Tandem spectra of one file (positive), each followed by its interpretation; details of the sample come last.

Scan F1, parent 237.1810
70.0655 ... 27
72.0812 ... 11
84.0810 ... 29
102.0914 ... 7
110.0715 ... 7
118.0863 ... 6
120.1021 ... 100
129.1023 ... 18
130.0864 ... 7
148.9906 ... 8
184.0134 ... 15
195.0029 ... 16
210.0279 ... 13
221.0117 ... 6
The ion is C10H25N2O4+. This ion alone may not settle the call. RT = 0.3 min.
Peak formulas, by exact mass: 70.0655 = C4H8N+ loss of C6H17NO4; 72.0812 = C4H10N+ loss of C6H15NO4; 84.0810 = C5H10N+ loss of C5H15NO4; 102.0914 = C5H12NO+ loss of C5H13NO3; 118.0863 = C5H12NO2+ loss of C5H13NO2; 120.1021 = C5H14NO2+ loss of C5H11NO2; 129.1023 = C6H13N2O+ loss of C4H12O3; 130.0864 = C6H12NO2+ loss of C4H13NO2

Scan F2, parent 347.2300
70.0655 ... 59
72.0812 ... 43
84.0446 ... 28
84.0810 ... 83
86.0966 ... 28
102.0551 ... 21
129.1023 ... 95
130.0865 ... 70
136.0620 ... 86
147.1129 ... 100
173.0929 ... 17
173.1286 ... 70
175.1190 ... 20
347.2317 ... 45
Likely formula C15H30N4O5 ([M+H]+, ion C15H31N4O5+). Likely class: Polypeptides. RT = 0.3 min.
Peak formulas, by exact mass: 70.0655 = C4H8N+; 72.0812 = C4H10N+; 84.0446 = C4H6NO+; 84.0810 = C5H10N+; 86.0966 = C5H12N+; 102.0551 = C4H8NO2+; 129.1023 = C6H13N2O+; 130.0865 = C6H12NO2+; 147.1129 = C6H15N2O2+; 173.0929 = C7H13N2O3+ loss of C8H18N2O2; 173.1286 = C8H17N2O2+ loss of C7H14N2O3; 175.1190 = C6H15N4O2+ loss of C9H16O3; 347.2317 = C15H31N4O5+ precursor

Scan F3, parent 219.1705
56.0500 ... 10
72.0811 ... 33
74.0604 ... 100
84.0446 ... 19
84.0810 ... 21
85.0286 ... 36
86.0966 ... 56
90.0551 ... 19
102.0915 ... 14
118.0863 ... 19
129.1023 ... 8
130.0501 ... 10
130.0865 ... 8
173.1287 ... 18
The ion is C10H23N2O3+. Likely class: Carboxylic acids and derivatives. RT = 0.3 min.
Peak formulas, by exact mass: 56.0500 = C3H6N+ loss of C7H17NO3; 72.0811 = C4H10N+ loss of C6H13NO3; 74.0604 = C3H8NO+ loss of C7H15NO2; 84.0446 = C4H6NO+ loss of C6H17NO2; 84.0810 = C5H10N+ loss of C5H13NO3; 85.0286 = C4H5O2+ loss of C6H18N2O; 86.0966 = C5H12N+ loss of C5H11NO3; 90.0551 = C3H8NO2+ loss of C7H15NO; 102.0915 = C5H12NO+ loss of C5H11NO2; 118.0863 = C5H12NO2+ loss of C5H11NO; 129.1023 = C6H13N2O+ loss of C4H10O2; 130.0865 = C6H12NO2+ loss of C4H11NO; 173.1287 = C8H17N2O2+ loss of C2H6O

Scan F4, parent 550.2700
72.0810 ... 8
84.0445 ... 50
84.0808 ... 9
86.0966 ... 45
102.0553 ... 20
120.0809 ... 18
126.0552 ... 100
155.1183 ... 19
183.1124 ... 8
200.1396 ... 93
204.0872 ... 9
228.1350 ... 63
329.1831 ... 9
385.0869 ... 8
Likely formula C22H39N5O11 ([M+H]+, ion C22H40N5O11+). RT = 0.5 min.
Ranked candidates for C22H39N5O11 [M+H]+: CCC(C)C(NC(=O)C(N)CC(=O)NC1OC(CO)C(O)C(O)C1NC(C)=O)C(=O)NC(C(=O)O)C(C)O (in silico) (0.08); CCC(C)C(NC(=O)C(N)CC(N)=O)C(=O)NC(C(=O)O)C(C)OC1OC(CO)C(O)C(O)C1NC(C)=O (in silico) (0.03); none of these (0.89)
Peak formulas, by exact mass: 72.0810 = C4H10N+; 84.0445 = C4H6NO+; 84.0808 = C5H10N+; 86.0966 = C5H12N+; 102.0553 = C4H8NO2+; 120.0809 = C8H10N+; 126.0552 = C6H8NO2+; 155.1183 = C8H15N2O+; 183.1124 = C9H15N2O2+; 200.1396 = C9H18N3O2+; 204.0872 = C8H14NO5+; 228.1350 = C10H18N3O3+; 329.1831 = C14H25N4O5+

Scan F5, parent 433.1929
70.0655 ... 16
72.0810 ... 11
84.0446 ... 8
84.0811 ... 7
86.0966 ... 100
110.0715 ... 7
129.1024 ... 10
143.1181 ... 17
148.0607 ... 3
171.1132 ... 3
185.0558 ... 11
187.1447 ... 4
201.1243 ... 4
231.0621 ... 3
Likely formula C17H28N4O9 ([M+H]+, ion C17H29N4O9+). RT = 0.6 min.
Peak formulas, by exact mass: 70.0655 = C4H8N+; 72.0810 = C4H10N+; 84.0446 = C4H6NO+; 84.0811 = C5H10N+; 86.0966 = C5H12N+; 110.0715 = C5H8N3+; 129.1024 = C6H13N2O+; 143.1181 = C7H15N2O+; 185.0558 = C7H9N2O4+

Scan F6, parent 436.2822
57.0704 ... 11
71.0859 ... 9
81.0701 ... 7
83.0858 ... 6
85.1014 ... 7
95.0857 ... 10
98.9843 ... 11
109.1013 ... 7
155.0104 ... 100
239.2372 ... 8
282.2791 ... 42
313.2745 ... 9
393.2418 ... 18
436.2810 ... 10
The ion is C21H43NO6P+. RT = 6.2 min.
Peak formulas, by exact mass: 57.0704 = C4H9+; 71.0859 = C5H11+; 81.0701 = C6H9+; 83.0858 = C6H11+; 85.1014 = C6H13+; 95.0857 = C7H11+; 98.9843 = H4O4P+; 109.1013 = C8H13+; 155.0104 = C3H8O5P+; 239.2372 = C16H31O+ loss of C5H12NO5P; 282.2791 = C18H36NO+ loss of C3H7O5P; 313.2745 = C19H37O3+ loss of C2H6NO3P; 393.2418 = C19H38O6P+ loss of C2H5N; 436.2810 = C21H43NO6P+ precursor

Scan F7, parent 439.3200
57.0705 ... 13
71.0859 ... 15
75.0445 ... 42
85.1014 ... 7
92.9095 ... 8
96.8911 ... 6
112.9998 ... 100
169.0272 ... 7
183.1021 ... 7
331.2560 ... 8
Likely formula C22H47O6P ([M+H]+, ion C22H48O6P+). RT = 6.5 min.
Ranked candidates for C22H47O6P [M+H]+: mLPA(O-18:0), CCCCCCCCCCCCCCCCCCOCC(O)COP(=O)(O)OC (0.59); none of these (0.41)
Peak formulas, by exact mass: 57.0705 = C4H9+; 71.0859 = C5H11+; 75.0445 = C3H7O2+; 85.1014 = C6H13+; 112.9998 = CH6O4P+; 169.0272 = C4H10O5P+; 183.1021 = C10H15O3+

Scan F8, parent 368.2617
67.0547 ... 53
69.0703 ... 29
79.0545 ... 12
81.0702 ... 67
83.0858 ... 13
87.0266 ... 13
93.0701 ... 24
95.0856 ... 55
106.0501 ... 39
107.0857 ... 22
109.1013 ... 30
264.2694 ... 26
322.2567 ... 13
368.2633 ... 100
Likely formula C21H37NO2S ([M+H]+, ion C21H38NO2S+). Likely class: Carboxylic acids and derivatives. RT = 6.7 min.
Ranked candidates for C21H37NO2S [M+H]+: CCCCCC=CCC=CCCCCCCCC1NC(C(=O)O)CS1 (in silico) (0.22); none of these (0.78)
Peak formulas, by exact mass: 67.0547 = C5H7+; 69.0703 = C5H9+; 79.0545 = C6H7+; 81.0702 = C6H9+; 83.0858 = C6H11+; 87.0266 = C4H7S+; 93.0701 = C7H9+; 95.0856 = C7H11+; 107.0857 = C8H11+; 109.1013 = C8H13+; 264.2694 = C18H34N+ loss of C3H4O2S; 322.2567 = C20H36NS+ loss of CH2O2; 368.2633 = C21H38NO2S+ precursor

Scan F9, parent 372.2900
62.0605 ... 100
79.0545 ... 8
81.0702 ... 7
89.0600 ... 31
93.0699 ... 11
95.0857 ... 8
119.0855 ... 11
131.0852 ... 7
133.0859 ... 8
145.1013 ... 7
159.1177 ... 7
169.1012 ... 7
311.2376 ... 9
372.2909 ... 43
Fragments are those of a N-acylethanolamine. Mass fits NAE 22:6, C24H37NO2, as [M+H]+. RT = 7.0 min.
Peak formulas, by exact mass: 62.0605 = C2H8NO+; 79.0545 = C6H7+; 81.0702 = C6H9+; 93.0699 = C7H9+; 95.0857 = C7H11+; 119.0855 = C9H11+; 131.0852 = C10H11+; 145.1013 = C11H13+; 159.1177 = C12H15+; 169.1012 = C13H13+; 311.2376 = C22H31O+ loss of C2H7NO; 372.2909 = C24H38NO2+ precursor

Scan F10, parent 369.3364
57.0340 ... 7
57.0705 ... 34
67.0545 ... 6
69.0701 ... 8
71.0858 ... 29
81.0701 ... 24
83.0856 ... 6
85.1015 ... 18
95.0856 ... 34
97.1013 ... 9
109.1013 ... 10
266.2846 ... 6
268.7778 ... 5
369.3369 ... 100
The ion is C23H45O3+. RT = 7.5 min.
Peak formulas, by exact mass: 57.0340 = C3H5O+; 57.0705 = C4H9+; 67.0545 = C5H7+; 69.0701 = C5H9+; 71.0858 = C5H11+; 81.0701 = C6H9+; 83.0856 = C6H11+; 85.1015 = C6H13+; 95.0856 = C7H11+; 97.1013 = C7H13+; 109.1013 = C8H13+; 369.3369 = C23H45O3+ precursor

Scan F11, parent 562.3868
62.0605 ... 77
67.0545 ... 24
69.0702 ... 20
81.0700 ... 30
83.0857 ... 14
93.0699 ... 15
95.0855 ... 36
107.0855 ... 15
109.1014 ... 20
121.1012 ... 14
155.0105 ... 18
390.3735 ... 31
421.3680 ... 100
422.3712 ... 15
lysophosphatidylethanolamine; LPE 24:2; C29H56NO7P; [M+H]+. RT = 7.7 min.
Peak formulas, by exact mass: 62.0605 = C2H8NO+; 67.0545 = C5H7+; 69.0702 = C5H9+; 81.0700 = C6H9+; 83.0857 = C6H11+; 93.0699 = C7H9+; 95.0855 = C7H11+; 107.0855 = C8H11+; 109.1014 = C8H13+; 121.1012 = C9H13+; 155.0105 = C3H8O5P+; 390.3735 = C26H48NO+ loss of C3H9O6P; 421.3680 = C27H49O3+ loss of C2H8NO4P

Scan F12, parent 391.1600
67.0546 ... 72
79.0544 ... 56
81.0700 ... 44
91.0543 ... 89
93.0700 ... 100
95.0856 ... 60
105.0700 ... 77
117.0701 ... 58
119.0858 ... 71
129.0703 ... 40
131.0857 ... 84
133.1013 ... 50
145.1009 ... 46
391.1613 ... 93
Best formula C17H26O10 as [M+H]+; not identified further. RT = 7.8 min.
Peak formulas, by exact mass: 67.0546 = C5H7+; 79.0544 = C6H7+; 81.0700 = C6H9+; 91.0543 = C7H7+; 93.0700 = C7H9+; 95.0856 = C7H11+; 105.0700 = C8H9+; 117.0701 = C9H9+; 119.0858 = C9H11+; 129.0703 = C10H9+; 131.0857 = C10H11+; 133.1013 = C10H13+; 145.1009 = C11H13+; 391.1613 = C17H27O10+ precursor

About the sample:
Organism or sample type: Mus musculus
Mass spectrometer: Q Exactive
Sample: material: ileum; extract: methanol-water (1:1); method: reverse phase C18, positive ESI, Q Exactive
Dataset: ABX 3D Mouse Plates 1-16
